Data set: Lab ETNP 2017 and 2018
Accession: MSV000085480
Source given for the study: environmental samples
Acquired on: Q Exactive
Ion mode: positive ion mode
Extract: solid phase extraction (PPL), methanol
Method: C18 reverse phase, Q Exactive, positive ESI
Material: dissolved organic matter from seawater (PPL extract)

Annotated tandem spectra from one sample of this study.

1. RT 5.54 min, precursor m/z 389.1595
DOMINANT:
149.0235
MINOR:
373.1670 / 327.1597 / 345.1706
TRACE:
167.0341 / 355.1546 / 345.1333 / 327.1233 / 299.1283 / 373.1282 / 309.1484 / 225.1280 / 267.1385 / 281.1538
Ion formula probably C21H25O7+. This ion alone may not settle the call. Estimated probability 0.63.

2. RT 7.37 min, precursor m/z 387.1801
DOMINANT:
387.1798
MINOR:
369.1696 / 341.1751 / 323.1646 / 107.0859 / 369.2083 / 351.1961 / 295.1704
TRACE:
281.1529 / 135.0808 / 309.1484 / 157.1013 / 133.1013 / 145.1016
Peaks explained: 369.1696 C22H25O5+, 341.1751 C21H25O4+, 323.1646 C21H23O3+. The ion is C22H27O6+. Estimated probability 1.00.

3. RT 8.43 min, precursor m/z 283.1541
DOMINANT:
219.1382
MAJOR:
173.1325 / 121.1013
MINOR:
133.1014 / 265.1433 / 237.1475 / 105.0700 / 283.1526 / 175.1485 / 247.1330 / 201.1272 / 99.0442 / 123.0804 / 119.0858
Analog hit: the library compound | CC(C(=O)O)=C1CCC2(C)CCC(=O)C(C)C2C1=O | [M+H]+ | delta +18.0106 | +H2O. That gives C15H23O5+. The formula is firmer than the structure.

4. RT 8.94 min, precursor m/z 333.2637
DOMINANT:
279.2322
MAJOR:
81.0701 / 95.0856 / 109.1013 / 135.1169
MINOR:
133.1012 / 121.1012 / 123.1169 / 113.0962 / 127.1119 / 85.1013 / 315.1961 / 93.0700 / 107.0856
The ion is C18H37O5+. Class: Fatty Acyls. Estimated probability 1.00.

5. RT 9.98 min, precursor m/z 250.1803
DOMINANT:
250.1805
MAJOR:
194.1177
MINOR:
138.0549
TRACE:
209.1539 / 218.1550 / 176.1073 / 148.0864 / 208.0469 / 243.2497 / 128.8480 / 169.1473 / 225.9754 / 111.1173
Fragment formulas: 194.1177 C11H16NO2+, 138.0549 C7H8NO2+. C15H24NO2+; most likely C15H23NO2 as [M+H]+. No structure assigned. Class: Benzene and substituted derivatives. Estimated probability 0.93.
Possible structures for C15H23NO2 [M+H]+ (probability): 2,6-ditert-butyl-4-[(E)-hydroxyiminomethyl]phenol, CC(C)(C)c1cc(C=NO)cc(C(C)(C)C)c1O: 0.11 | something else: 0.89

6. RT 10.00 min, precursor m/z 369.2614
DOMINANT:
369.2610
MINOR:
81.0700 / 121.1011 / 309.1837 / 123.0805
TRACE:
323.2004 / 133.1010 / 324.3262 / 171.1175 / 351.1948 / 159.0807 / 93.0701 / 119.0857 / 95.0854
C19H38NaO5+; most likely C19H38O5 as [M+Na]+. No structure assigned. Class: Fatty Acyls. This ion alone may not settle the call. Estimated probability 0.91.

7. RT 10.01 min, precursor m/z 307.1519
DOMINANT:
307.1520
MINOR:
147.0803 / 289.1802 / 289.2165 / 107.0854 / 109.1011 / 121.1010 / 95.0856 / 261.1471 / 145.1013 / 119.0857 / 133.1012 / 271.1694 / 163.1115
Assigned ions: 261.1471 C14H22NaO3+, 147.0803 C10H11O+, 121.1010 C9H13+, 109.1011 C8H13+, 107.0854 C8H11+, 95.0856 C7H11+. C15H24NaO5+; most likely C15H24O5 as [M+Na]+. No structure assigned. Estimated probability 0.94.
Possible structures for C15H24O5 [M+Na]+ (probability): CC1CCC2C(C)C(O)OC3OCC4(C)CC1C32OO4: 0.09 | Dihydroartemisinin, CC1CCC2C(C)C(O)OC3OC4(C)CCC1C32OO4: 0.06 | something else: 0.85

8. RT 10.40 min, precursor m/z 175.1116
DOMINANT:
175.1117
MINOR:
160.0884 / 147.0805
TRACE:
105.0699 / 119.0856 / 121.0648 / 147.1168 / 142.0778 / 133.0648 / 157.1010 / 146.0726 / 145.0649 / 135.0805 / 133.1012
Fragment formulas: 147.0805 C10H11O+, 119.0856 C9H11+, 105.0699 C8H9+. The ion is C12H15O+. Estimated probability 1.00.

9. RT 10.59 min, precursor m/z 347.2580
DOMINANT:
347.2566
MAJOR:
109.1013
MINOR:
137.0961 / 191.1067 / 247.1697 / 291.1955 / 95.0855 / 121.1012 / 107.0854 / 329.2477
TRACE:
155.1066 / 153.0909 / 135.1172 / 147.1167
The ion is C22H35O3+. Estimated probability 0.99.

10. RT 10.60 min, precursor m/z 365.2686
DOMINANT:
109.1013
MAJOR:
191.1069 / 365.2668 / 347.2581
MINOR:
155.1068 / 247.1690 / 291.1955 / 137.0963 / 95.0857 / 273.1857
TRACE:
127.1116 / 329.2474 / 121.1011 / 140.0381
The ion is C22H37O4+. Estimated probability 0.99.

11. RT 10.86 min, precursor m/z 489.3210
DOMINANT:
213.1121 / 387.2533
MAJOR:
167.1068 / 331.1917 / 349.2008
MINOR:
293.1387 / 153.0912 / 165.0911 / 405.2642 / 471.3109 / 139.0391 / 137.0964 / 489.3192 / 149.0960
The ion is C29H45O6+. Estimated probability 1.00.

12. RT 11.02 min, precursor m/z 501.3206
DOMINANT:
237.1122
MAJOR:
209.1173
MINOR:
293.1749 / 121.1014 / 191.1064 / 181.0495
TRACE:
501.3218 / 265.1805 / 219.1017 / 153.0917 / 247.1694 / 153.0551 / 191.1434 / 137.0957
The ion is C30H45O6+. Estimated probability 0.99.
